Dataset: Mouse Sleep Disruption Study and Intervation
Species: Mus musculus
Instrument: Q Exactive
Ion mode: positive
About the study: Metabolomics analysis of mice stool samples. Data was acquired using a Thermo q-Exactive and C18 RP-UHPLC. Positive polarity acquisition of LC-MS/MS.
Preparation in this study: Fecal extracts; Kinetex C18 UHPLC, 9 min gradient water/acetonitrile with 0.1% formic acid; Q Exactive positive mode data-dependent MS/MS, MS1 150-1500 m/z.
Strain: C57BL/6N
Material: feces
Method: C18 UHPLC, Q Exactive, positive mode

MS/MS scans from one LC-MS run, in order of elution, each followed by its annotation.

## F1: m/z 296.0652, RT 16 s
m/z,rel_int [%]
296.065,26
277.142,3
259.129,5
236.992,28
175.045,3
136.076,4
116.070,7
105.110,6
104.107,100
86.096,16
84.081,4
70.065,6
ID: Glycero-3-phosphocholine, C[N+](C)(C)CCOP(=O)([O-])OCC(O)CO; C8H20NO6P, [M+K]+. No standard was run. Likely class: Glycerophospholipids. Estimated probability 0.93.
Peak formulas, by exact mass: 296.065 precursor | 236.992 C5H11KO6P+ (piece *CCOP(=O)([O-])OCC(O)CO) | 116.070 C5H10NO2+ | 104.107 C5H14NO+ choline | 86.096 C5H12N+ | 70.065 C4H8N+
Chance of each structure for C8H20NO6P [M+K]+: Glycero-3-phosphocholine, C[N+](C)(C)CCOP(=O)([O-])OCC(O)CO 93% | something else 7%

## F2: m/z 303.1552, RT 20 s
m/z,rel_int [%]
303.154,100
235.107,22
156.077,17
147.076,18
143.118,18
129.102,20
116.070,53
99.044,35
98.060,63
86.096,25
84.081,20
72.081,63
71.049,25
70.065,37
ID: Ion formula probably C13H23N2O6+. Another ion of the same compound would help confirm this. Estimated probability 0.65.
Peak formulas, by exact mass: 303.154 precursor | 235.107 C12H15N2O3+ loss of CH8O3 | 147.076 C5H11N2O3+ | 143.118 C7H15N2O+ | 129.102 C6H13N2O+ | 116.070 C5H10NO2+ | 99.044 C5H7O2+ | 98.060 C5H8NO+ | 86.096 C5H12N+ | 84.081 C5H10N+ | 72.081 C4H10N+ | 71.049 C4H7O+ | 70.065 C4H8N+

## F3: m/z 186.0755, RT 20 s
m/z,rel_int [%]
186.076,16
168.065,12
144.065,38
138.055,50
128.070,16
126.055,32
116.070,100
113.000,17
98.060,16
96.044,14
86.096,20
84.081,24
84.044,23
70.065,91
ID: Composition C8H12NO4+; not identified further. Possibly formed in the source. Estimated probability 1.00.
Peak formulas, by exact mass: 186.076 precursor | 168.065 C8H10NO3+ loss of H2O | 144.065 C6H10NO3+ loss of C2H2O | 138.055 C7H8NO2+ loss of CH4O2 | 128.070 C6H10NO2+ loss of C2H2O2 | 126.055 C6H8NO2+ loss of C2H4O2 | 116.070 C5H10NO2+ loss of C3H2O2 | 98.060 C5H8NO+ loss of C3H4O3 | 96.044 C5H6NO+ loss of C3H6O3 | 86.096 C5H12N+ loss of C3O4 | 84.081 C5H10N+ | 84.044 C4H6NO+ | 70.065 C4H8N+

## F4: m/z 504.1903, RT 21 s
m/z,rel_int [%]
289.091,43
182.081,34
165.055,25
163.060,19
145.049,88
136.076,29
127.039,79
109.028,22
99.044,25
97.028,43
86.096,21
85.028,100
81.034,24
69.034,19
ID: Composition C18H34NO15+; not identified further. Likely class: Organooxygen compounds. Estimated probability 1.00.
Peak formulas, by exact mass: 182.081 C9H12NO3+ | 165.055 C9H9O3+ | 163.060 C6H11O5+ | 145.049 C6H9O4+ | 127.039 C6H7O3+ | 109.028 C6H5O2+ | 99.044 C5H7O2+ | 97.028 C5H5O2+ | 85.028 C4H5O2+ | 81.034 C5H5O+ | 69.034 C4H5O+

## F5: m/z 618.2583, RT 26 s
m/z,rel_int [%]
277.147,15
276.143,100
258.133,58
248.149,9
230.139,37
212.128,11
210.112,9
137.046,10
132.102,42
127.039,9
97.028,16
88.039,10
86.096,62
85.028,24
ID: Composition C24H44NO17+; not identified further. Estimated probability 0.99.
Peak formulas, by exact mass: 276.143 C12H22NO6+ | 258.133 C12H20NO5+ | 248.149 C11H22NO5+ | 230.139 C11H20NO4+ | 212.128 C11H18NO3+ | 210.112 C11H16NO3+ | 132.102 C6H14NO2+ | 127.039 C6H7O3+ | 97.028 C5H5O2+ | 88.039 C3H6NO2+ | 86.096 C5H12N+ | 85.028 C4H5O2+

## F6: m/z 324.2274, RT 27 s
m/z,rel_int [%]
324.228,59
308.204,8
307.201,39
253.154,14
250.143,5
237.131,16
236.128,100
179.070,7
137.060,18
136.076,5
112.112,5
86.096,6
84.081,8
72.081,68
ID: C17H30N3O3+; most likely C17H29N3O3 as [M+H]+. No structure assigned. Likely class: Phenols. Estimated probability 0.96.
Peak formulas, by exact mass: 324.228 precursor | 307.201 C17H27N2O3+ loss of NH3 | 253.154 C13H21N2O3+ loss of C4H9N | 250.143 C14H20NO3+ loss of C3H10N2 | 236.128 C13H18NO3+ loss of C4H12N2 | 179.070 C10H11O3+ | 137.060 C8H9O2+ | 136.076 C8H10NO+ | 112.112 C7H14N+ | 86.096 C5H12N+ | 84.081 C5H10N+ | 72.081 C4H10N+
Chance of each structure for C17H29N3O3 [M+H]+: COc1cc(CCC(=O)NCCCNCCCCN)ccc1O (in silico) 19% | COc1cc(CCC(=O)NCCCCNCCCN)ccc1O (in silico) 3% | something else 78%

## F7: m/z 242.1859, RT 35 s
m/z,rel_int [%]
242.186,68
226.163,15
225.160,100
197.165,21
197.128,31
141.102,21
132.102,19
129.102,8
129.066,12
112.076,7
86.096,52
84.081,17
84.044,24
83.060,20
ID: Ion formula probably C12H24N3O2+. Estimated probability 0.69.
Peak formulas, by exact mass: 242.186 precursor | 225.160 C12H21N2O2+ loss of NH3 | 197.165 C11H21N2O+ loss of CH3NO | 197.128 C10H17N2O2+ loss of C2H7N | 141.102 C7H13N2O+ | 132.102 C6H14NO2+ | 129.102 C6H13N2O+ | 129.066 C5H9N2O2+ | 112.076 C6H10NO+ | 86.096 C5H12N+ | 84.081 C5H10N+ | 84.044 C4H6NO+ | 83.060 C4H7N2+
Chance of each structure for C12H23N3O2 [M+H]+: 3-(4-aminobutyl)-6-(2-methylpropyl)piperazine-2,5-dione, CC(C)CC1NC(=O)C(CCCCN)NC1=O 28% | 3-(4-aminobutyl)-6-[(2S)-butan-2-yl]piperazine-2,5-dione, CCC(C)C1NC(=O)C(CCCCN)NC1=O (in silico) 4% | something else 68%

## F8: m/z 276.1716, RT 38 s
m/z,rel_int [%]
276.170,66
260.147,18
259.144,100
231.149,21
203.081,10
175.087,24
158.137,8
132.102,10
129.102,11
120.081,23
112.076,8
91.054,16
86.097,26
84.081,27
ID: Composition C15H22N3O2+; not identified further. Likely class: Carboxylic acids and derivatives. Estimated probability 1.00.
Peak formulas, by exact mass: 276.170 precursor | 259.144 C15H19N2O2+ loss of NH3 | 231.149 C14H19N2O+ loss of CH3NO | 203.081 C11H11N2O2+ loss of C4H11N | 175.087 C10H11N2O+ | 132.102 C6H14NO2+ | 129.102 C6H13N2O+ | 112.076 C6H10NO+ | 91.054 C7H7+ | 86.097 C5H12N+ | 84.081 C5H10N+
Chance of each structure for C15H21N3O2 [M+H]+: 3-(4-aminobutyl)-6-benzylpiperazine-2,5-dione, NCCCCC1NC(=O)C(Cc2ccccc2)NC1=O 41% | something else 59%
